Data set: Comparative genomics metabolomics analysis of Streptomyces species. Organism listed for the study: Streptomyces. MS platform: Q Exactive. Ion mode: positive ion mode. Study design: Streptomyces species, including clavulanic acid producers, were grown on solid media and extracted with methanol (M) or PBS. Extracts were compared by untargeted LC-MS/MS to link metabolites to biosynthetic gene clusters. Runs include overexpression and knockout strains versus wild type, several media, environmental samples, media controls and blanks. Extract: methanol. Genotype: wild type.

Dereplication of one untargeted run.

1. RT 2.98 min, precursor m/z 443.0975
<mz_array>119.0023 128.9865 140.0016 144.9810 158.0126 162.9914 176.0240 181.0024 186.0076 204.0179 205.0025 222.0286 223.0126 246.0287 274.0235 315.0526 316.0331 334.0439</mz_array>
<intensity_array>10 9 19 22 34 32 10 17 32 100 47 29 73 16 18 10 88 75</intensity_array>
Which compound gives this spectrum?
Unknown.

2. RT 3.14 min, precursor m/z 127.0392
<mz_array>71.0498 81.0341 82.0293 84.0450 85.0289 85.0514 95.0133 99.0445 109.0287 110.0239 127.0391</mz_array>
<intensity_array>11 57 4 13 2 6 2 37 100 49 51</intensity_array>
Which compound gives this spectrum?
The ion is C6H7O3+. (p = 1.00)

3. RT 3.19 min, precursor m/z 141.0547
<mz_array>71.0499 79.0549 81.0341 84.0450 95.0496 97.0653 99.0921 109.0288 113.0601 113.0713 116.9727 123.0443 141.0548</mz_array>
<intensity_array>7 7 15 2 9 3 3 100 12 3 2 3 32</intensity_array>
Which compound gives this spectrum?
The ion is C7H9O3+. (p = 1.00)

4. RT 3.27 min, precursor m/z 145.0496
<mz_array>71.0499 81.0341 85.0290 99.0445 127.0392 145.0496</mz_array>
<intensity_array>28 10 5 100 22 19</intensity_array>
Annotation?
The ion is C6H9O4+. (p = 1.00)

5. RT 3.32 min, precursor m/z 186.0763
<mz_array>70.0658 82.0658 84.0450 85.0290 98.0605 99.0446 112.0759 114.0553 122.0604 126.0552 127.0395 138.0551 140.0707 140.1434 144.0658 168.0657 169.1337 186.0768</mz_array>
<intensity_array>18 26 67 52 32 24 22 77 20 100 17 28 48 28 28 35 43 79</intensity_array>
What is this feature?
The ion is C8H12NO4+. (p = 1.00)
